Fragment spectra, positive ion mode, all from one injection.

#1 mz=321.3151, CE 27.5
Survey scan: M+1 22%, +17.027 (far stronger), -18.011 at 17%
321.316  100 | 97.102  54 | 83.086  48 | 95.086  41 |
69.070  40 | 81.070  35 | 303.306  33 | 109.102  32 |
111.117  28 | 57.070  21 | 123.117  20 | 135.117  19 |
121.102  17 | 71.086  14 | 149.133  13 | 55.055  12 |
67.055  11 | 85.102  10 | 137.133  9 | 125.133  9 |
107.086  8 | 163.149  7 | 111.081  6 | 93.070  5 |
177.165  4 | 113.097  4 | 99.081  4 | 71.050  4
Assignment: The ion is C22H41O+. Class: Fatty Acyls. Estimated probability 1.00. Elutes at 348 s.
Assigned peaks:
  55.055 C4H7+
  57.070 C4H9+
  67.055 C5H7+
  69.070 C5H9+
  71.050 C4H7O+
  71.086 C5H11+
  81.070 C6H9+
  83.086 C6H11+
  85.102 C6H13+
  93.070 C7H9+
  95.086 C7H11+
  97.102 C7H13+
  99.081 C6H11O+
  107.086 C8H11+
  109.102 C8H13+
  111.081 C7H11O+
  111.117 C8H15+
  113.097 C7H13O+
  121.102 C9H13+
  123.117 C9H15+
  125.133 C9H17+
  135.117 C10H15+
  137.133 C10H17+
  149.133 C11H17+
  163.149 C12H19+
  177.165 C13H21+
  303.306 C22H39+ (H2O lost)
  321.316 precursor

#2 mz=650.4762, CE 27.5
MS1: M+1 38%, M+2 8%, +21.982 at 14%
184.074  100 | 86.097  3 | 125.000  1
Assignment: The ion is C34H69NO8P+. Class: Glycerophospholipids. Estimated probability 1.00. Elutes at 349 s.
Assigned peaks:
  184.074 C5H15NO4P+

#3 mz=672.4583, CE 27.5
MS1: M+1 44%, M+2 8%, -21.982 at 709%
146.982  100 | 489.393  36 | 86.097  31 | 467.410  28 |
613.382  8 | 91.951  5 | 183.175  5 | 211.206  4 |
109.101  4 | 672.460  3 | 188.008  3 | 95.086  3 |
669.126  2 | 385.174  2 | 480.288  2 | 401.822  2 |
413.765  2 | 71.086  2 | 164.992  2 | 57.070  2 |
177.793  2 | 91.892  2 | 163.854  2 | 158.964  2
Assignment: [M+Na]+ of PC 26:0, C34H68NO8P. Estimated probability 0.93. Elutes at 349 s.
Assigned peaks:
  86.097 C5H12N+
  146.982 C2H5NaO4P+
  183.175 C12H23O+
  211.206 C14H27O+
  672.460 precursor

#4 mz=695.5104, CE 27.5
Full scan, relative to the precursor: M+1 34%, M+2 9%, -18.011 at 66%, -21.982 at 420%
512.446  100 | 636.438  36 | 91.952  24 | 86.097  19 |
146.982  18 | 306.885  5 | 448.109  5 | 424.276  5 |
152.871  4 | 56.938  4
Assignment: C37H73N2NaO6P+; most likely C37H73N2O6P as [M+Na]+. No structure assigned. Class: Sphingolipids. Estimated probability 0.95. Elutes at 353 s.
Assigned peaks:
  86.097 C5H12N+
  146.982 C2H5NaO4P+
  636.438 C34H64NNaO6P+ (C3H9N lost)

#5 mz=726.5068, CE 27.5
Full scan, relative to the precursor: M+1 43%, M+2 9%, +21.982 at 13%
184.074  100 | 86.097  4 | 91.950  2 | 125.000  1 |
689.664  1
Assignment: phosphatidylcholine; PC 32:4; C40H72NO8P; [M+H]+. Elutes at 360 s.
Assigned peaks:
  184.074 C5H15NO4P+

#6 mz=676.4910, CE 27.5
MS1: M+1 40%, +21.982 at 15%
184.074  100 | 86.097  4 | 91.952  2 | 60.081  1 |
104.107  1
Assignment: [M+H]+ of PC 28:1, C36H70NO8P (rule-based lipid annotation). Elutes at 361 s.
Assigned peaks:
  184.074 C5H15NO4P+

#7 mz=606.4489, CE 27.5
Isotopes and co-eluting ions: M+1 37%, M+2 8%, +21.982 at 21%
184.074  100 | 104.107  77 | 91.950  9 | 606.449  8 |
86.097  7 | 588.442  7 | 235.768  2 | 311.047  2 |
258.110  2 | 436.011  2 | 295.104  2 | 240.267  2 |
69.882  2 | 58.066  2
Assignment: Level 3: LPC 24:1 | C32H64NO7P | [M+H]+. Elutes at 361 s.
Assigned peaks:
  86.097 C5H12N+
  104.107 C5H14NO+
  184.074 C5H15NO4P+
  588.442 C32H63NO6P+ (H2O lost)
  606.449 precursor

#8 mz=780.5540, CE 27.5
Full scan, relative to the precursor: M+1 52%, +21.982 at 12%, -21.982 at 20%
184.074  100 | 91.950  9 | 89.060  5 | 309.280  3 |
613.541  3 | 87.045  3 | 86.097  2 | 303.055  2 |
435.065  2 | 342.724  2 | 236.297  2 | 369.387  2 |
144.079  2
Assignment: Lipid: PC 36:5 (C44H78NO8P, [M+H]+). Elutes at 365 s.
Assigned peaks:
  184.074 C5H15NO4P+

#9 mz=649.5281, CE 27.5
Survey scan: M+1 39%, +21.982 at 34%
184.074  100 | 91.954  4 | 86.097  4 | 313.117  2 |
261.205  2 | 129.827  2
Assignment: sphingomyelin; SM 30:0;O2; C35H73N2O6P; [M+H]+. Elutes at 368 s.
Assigned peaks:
  184.074 C5H15NO4P+

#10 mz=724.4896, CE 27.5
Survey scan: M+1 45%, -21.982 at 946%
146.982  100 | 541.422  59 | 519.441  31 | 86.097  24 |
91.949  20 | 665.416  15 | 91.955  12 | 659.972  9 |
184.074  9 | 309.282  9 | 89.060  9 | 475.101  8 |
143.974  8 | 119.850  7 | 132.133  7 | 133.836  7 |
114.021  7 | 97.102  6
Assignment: C38H72NNaO8P+; most likely C38H72NO8P as [M+Na]+. No structure assigned. Class: Glycerophospholipids. Estimated probability 0.95. Elutes at 368 s.
Assigned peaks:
  86.097 C5H12N+
  97.102 C7H13+
  146.982 C2H5NaO4P+
  665.416 C35H63NaO8P+ (C3H9N lost)

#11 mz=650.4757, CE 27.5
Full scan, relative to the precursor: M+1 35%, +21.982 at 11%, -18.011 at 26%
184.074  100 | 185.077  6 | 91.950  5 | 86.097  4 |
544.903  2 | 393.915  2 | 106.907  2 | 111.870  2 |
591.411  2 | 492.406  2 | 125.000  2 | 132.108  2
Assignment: Fragments are those of a phosphatidylcholine. Mass fits PC 26:0, C34H68NO8P, as [M+H]+. Elutes at 370 s.
Assigned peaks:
  184.074 C5H15NO4P+

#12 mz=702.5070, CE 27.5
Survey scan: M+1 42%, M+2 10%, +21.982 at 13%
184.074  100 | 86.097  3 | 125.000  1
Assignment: C38H73NO8P+; most likely C38H72NO8P as [M+H]+. No structure assigned. Class: Glycerophospholipids. Estimated probability 0.99. Elutes at 374 s.
Assigned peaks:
  184.074 C5H15NO4P+

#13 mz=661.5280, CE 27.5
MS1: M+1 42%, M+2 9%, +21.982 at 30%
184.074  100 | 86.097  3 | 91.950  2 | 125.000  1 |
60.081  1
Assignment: SM 31:1;O2, C36H73N2O6P, [M+H]+; sphingomyelin by its class-specific fragments. Sum composition; the individual chains are not resolved. Elutes at 374 s.
Assigned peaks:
  184.074 C5H15NO4P+

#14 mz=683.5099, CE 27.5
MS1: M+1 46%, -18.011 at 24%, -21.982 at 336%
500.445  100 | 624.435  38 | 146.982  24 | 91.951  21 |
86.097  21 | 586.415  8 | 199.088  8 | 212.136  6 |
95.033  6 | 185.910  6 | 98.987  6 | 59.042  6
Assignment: C36H73N2NaO6P+; most likely C36H73N2O6P as [M+Na]+. No structure assigned. Class: Sphingolipids. Estimated probability 0.93. Elutes at 376 s.
Assigned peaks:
  86.097 C5H12N+
  146.982 C2H5NaO4P+
  624.435 C33H64NNaO6P+ (C3H9N lost)

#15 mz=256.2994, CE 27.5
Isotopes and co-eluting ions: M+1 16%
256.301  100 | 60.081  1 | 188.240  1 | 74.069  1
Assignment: The ion is C17H38N+. Class: Organonitrogen compounds. Estimated probability 1.00. Elutes at 376 s.
Assigned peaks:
  60.081 C3H10N+
  256.301 precursor

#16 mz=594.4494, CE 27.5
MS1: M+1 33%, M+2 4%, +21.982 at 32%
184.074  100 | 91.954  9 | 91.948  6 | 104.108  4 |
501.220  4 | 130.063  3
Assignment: LPC 23:0, C31H64NO7P, [M+H]+; lysophosphatidylcholine by its class-specific fragments. Elutes at 378 s.
Assigned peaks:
  104.108 C5H14NO+
  184.074 C5H15NO4P+

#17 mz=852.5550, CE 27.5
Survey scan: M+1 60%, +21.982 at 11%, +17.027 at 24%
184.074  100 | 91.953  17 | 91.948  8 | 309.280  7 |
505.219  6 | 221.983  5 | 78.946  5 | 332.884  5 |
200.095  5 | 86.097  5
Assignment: Level 3: PC 42:11 | C50H78NO8P | [M+H]+. Elutes at 378 s.
Assigned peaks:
  86.097 C5H12N+
  184.074 C5H15NO4P+
  309.280 C20H37O2+

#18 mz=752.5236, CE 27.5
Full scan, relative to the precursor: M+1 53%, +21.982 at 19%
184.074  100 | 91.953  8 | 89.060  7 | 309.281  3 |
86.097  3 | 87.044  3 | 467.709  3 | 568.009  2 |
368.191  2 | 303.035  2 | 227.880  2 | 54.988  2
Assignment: Level 3: PC 34:5 | C42H74NO8P | [M+H]+. Elutes at 383 s.
Assigned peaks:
  184.074 C5H15NO4P+

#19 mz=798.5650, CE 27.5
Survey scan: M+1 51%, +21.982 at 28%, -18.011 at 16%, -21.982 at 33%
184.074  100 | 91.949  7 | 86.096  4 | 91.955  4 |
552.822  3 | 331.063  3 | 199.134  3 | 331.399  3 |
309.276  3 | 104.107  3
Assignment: [M+H]+ of PC 36:4;O, C44H80NO9P. Estimated probability 0.95. Elutes at 387 s.
Assigned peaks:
  86.096 C5H12N+
  184.074 C5H15NO4P+

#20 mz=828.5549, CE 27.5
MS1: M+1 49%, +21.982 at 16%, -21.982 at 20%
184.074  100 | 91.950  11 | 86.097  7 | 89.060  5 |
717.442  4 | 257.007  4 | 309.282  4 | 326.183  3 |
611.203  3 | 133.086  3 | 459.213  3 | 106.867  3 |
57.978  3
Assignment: PC 40:9, C48H78NO8P, [M+H]+; phosphatidylcholine by its class-specific fragments. Elutes at 387 s.
Assigned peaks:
  86.097 C5H12N+
  184.074 C5H15NO4P+

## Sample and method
Mass spectrometer: Thermo Q Exactive Orbitrap
Run type: pooled QC
Sample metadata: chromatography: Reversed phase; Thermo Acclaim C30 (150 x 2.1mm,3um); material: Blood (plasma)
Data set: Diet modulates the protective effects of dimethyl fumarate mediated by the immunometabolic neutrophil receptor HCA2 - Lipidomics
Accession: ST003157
